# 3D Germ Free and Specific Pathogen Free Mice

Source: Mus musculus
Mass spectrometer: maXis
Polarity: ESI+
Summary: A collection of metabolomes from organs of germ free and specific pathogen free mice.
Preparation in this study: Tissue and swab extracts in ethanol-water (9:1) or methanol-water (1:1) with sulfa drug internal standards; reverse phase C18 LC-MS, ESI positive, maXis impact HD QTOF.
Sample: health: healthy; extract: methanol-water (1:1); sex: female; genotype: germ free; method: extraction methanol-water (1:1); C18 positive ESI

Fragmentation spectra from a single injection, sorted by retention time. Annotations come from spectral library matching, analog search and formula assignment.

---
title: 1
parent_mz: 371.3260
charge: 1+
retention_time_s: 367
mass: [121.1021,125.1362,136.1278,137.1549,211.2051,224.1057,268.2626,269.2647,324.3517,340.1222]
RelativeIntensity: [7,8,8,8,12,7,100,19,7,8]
ion: ["C9H13+",null,null,null,"C14H27O+",null,"C17H34NO+",null,null,null]
Call: Composition C21H43N2O3+; not identified further.

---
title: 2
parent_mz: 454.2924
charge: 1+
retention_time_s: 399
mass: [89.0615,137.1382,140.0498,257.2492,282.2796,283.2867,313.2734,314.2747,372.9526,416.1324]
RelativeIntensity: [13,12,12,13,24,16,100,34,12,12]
ion: [null,null,"C10H6N+",null,"C18H36NO+",null,"C19H37O3+",null,null,null]
Call: Fragments are those of a lysophosphatidylethanolamine. Mass fits LPE 16:0, C21H44NO7P, as [M+H]+. Branching and the place of the chain on the backbone are not determined.

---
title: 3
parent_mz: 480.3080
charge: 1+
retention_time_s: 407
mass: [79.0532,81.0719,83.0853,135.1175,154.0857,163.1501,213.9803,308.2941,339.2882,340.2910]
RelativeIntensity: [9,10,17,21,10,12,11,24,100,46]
ion: [null,null,"C6H11+","C10H15+","C8H12NO2+",null,null,"C20H38NO+","C21H39O3+",null]
Call: Lipid: LPE 18:1 (C23H46NO7P, [M+H]+).

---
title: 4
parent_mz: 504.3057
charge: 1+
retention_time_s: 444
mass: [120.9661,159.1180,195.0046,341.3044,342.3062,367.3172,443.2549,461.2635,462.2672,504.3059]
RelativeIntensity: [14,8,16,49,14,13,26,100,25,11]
ion: [null,null,null,"C21H41O3+",null,null,"C21H41NaO6P+","C21H43NaO7P+",null,"precursor"]
Call: Tentative: LPE 18:0 (C23H48NO7P, [M+Na]+).

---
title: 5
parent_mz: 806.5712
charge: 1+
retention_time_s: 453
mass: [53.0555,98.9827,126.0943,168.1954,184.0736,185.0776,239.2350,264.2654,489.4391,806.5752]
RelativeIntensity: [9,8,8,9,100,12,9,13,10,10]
ion: [null,null,null,null,"C5H15NO4P+",null,null,null,null,"precursor"]
Call: PC 38:6, C46H80NO8P, [M+H]+; phosphatidylcholine by its class-specific fragments. Sum composition; the individual chains are not resolved.

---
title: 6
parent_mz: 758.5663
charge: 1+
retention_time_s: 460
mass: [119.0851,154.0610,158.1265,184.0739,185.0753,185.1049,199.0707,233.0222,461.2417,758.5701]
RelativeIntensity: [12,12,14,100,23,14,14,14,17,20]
ion: ["C9H11+",null,null,"C5H15NO4P+",null,null,null,null,null,"precursor"]
Call: PC 34:2, C42H80NO8P, [M+H]+; phosphatidylcholine by its class-specific fragments. Sum composition; the individual chains are not resolved.

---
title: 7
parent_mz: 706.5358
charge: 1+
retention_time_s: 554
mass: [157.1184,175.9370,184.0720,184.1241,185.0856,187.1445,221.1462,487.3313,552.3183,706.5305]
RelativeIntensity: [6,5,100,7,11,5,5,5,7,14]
ion: [null,null,"C9H12O4+•",null,null,null,null,null,null,"precursor"]
Call: Fragments are those of a phosphatidylcholine. Mass fits PC 30:0, C38H76NO8P, as [M+H]+. Only the total of carbons and double bonds is known.

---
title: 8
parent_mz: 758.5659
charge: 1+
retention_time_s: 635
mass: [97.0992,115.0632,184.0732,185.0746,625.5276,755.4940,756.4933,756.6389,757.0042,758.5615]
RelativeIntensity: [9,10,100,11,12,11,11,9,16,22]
ion: [null,null,"C5H15NO4P+",null,null,null,null,null,null,"precursor"]
Call: [M+H]+ of PC 34:2, C42H80NO8P.

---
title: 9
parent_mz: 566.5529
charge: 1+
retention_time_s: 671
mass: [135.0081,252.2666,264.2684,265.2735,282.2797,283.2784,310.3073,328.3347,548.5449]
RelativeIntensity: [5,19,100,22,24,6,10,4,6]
ion: [null,null,"C18H34N+",null,"C18H36NO+",null,null,null,null]
Call: [M+H]+ of Cer 18:1;O2/18:0, C36H71NO3 (rule-based lipid annotation).

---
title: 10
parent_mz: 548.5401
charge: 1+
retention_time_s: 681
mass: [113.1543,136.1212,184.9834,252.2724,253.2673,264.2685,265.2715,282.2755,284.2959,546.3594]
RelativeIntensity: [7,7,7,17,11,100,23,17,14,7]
ion: [null,null,null,null,null,"C18H34N+",null,null,"C18H38NO+",null]
Call: Cer 18:1;O2/18:0, C36H71NO3, [M+H-H2O]+; ceramide by its class-specific fragments. Double-bond positions are not determined.

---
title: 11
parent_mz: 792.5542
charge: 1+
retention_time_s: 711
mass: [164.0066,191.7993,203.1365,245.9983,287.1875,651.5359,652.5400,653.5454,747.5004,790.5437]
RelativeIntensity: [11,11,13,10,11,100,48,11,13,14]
ion: [null,null,null,null,"C18H25NO2+•","C43H71O4+",null,null,"C43H72O8P+",null]
Call: PE 40:6, C45H78NO8P, [M+H]+; phosphatidylethanolamine by its class-specific fragments.

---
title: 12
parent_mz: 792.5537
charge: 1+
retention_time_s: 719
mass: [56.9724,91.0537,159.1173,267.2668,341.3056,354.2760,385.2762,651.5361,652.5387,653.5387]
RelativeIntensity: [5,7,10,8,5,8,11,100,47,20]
ion: [null,"C7H7+","C12H15+","C18H35O+","C21H41O3+","C17H41NO4P+",null,"C43H71O4+",null,null]
Call: [M+H]+ of PE 40:6, C45H78NO8P (rule-based lipid annotation). Sum composition; the individual chains are not resolved.

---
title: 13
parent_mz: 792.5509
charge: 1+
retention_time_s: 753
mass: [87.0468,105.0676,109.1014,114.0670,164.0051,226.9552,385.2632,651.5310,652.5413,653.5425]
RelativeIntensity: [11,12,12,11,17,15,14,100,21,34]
ion: [null,null,"C8H13+",null,null,null,null,null,"C39H75NO4P+",null]
Call: phosphatidylethanolamine; PE 40:6; C45H78NO8P; [M+H]+. Sum composition; the individual chains are not resolved.

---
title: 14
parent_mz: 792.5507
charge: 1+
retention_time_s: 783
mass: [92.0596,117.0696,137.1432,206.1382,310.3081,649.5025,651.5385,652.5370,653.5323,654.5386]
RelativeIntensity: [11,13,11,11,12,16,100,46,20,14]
ion: [null,"C9H9+",null,"C9H20NO4+",null,null,"C43H71O4+",null,null,null]
Call: Fragments are those of a phosphatidylethanolamine. Mass fits PE 40:6, C45H78NO8P, as [M+H]+. Only the total of carbons and double bonds is known.
